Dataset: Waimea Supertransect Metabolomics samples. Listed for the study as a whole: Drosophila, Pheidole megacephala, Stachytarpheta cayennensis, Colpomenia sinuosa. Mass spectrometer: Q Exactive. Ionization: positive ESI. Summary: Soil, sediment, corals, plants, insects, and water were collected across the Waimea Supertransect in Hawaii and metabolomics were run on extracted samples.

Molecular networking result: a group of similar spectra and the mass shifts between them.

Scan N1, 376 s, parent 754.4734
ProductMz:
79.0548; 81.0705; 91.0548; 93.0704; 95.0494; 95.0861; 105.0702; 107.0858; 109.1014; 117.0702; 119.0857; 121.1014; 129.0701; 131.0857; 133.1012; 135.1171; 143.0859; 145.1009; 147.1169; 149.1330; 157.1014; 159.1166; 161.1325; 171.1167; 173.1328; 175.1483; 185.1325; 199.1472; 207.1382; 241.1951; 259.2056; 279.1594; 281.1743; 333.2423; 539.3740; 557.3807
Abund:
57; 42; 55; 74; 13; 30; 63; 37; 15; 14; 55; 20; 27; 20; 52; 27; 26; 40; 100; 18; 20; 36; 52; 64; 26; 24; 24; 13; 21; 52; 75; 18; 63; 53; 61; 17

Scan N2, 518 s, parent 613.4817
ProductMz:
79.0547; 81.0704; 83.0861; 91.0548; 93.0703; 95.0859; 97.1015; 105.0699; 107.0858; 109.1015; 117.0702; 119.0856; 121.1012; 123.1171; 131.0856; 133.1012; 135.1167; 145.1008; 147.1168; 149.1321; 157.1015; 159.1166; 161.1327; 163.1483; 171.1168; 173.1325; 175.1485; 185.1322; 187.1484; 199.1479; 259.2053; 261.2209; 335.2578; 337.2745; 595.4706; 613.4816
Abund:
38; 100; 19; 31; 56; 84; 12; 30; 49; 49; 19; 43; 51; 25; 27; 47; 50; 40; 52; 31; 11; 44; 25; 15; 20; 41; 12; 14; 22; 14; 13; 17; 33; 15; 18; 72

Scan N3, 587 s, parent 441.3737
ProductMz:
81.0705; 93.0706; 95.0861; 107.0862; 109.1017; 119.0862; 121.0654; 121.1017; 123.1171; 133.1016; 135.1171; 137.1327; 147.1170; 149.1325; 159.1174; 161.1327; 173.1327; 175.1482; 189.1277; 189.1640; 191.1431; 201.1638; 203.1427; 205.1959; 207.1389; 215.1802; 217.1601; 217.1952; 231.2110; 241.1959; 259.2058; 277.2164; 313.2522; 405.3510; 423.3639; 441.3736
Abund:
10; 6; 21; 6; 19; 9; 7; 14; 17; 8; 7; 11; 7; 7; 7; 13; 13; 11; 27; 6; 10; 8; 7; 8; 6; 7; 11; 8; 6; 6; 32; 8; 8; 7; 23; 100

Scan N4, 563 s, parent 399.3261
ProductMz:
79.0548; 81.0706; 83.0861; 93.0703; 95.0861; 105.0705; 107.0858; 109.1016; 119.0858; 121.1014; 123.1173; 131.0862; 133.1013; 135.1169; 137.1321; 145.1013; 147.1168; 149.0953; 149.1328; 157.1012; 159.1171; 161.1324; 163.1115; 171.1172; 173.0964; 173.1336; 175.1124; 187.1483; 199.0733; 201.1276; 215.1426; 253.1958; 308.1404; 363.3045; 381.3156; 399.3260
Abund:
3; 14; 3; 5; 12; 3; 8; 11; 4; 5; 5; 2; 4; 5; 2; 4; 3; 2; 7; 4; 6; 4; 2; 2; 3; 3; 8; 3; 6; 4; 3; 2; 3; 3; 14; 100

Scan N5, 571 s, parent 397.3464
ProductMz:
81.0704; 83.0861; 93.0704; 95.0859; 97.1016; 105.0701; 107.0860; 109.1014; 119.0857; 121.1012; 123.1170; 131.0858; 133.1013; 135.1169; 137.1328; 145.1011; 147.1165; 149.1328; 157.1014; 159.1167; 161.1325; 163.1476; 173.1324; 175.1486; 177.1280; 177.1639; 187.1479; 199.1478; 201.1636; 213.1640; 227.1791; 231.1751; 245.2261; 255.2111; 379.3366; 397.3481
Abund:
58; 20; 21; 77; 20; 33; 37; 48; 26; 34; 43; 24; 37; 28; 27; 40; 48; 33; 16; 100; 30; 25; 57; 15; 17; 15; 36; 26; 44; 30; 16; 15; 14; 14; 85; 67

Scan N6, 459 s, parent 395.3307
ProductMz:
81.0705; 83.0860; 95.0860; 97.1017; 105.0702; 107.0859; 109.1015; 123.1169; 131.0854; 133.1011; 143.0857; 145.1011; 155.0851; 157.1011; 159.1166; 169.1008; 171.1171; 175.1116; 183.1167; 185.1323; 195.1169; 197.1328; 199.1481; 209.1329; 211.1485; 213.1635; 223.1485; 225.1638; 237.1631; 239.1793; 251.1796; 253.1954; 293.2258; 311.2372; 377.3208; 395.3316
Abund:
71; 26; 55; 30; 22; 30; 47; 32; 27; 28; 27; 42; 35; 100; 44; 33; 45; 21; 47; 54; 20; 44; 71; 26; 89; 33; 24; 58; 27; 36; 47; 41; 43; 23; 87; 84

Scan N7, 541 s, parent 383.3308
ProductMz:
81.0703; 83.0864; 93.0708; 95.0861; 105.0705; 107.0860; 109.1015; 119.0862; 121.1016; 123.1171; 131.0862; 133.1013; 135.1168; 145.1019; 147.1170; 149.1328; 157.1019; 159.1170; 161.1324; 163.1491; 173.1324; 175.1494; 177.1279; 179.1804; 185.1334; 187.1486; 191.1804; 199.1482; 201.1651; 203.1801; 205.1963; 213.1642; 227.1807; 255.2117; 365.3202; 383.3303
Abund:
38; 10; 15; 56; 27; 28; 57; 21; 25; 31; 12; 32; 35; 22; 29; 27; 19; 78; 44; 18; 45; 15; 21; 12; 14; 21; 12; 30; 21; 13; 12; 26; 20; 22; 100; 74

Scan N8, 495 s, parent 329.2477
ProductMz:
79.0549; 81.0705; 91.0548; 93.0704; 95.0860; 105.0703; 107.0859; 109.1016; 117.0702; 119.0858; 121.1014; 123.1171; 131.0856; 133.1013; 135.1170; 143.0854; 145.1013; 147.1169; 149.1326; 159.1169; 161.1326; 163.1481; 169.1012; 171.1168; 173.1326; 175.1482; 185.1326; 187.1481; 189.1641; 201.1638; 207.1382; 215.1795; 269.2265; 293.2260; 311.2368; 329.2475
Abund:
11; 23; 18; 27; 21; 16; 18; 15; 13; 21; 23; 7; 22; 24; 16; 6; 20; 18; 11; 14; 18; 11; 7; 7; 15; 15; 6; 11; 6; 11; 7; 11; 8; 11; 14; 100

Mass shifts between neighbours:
N2 = N5 +C11H20O4 (216.1353)
N2 = N8 +C17H32O3 (284.2340)
N1 = N2 +CH3NO7 (140.9917)
N5 = N7 +CH2 (14.0156)
N5 = N6 +H2 (2.0157)
N4 = N5 +O -CH2 (1.9797)
N3 = N5 +C2H4O (44.0273)

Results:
N2: Fragments: 147.1168 C11H15+, 95.0859 C7H11+, 93.0703 C7H9+, 81.0704 C6H9+. Ion C39H65O5+, likely [M+H]+ of C39H64O5; structure open. Class: Glycerolipids. (p = 0.95)
N5: Ion formula C28H45O+; adduct and structure open. Class: Steroids and steroid derivatives.
N8: Ion formula C22H33O2+; adduct and structure open. Class: Fatty Acyls.
N1: Best ion formula, uncertain: C40H68NO12+. Another ion of the same compound would help confirm this.
N7: Fragment formulas: 365.3202 C27H41+, 159.1170 C12H15+. Ion formula C27H43O+; adduct and structure open. Class: Steroids and steroid derivatives. (p = 1.00)
N6: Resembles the [M+H]+ spectrum of Ergosterol (CC(C)C(C)C=CC(C)C1CCC2C3=CC=C4CC(O)CCC4(C)C3CCC21C, m/z 397.3465); the precursor differs by -H2. Formula C28H42O, [M+H]+. Most simply two fewer hydrogens (one more ring or double bond), position undetermined. The formula is firmer than the structure.
N4: Ion formula C27H43O2+; adduct and structure open. Class: Steroids and steroid derivatives.
N3: Ion formula C30H49O2+; adduct and structure open.
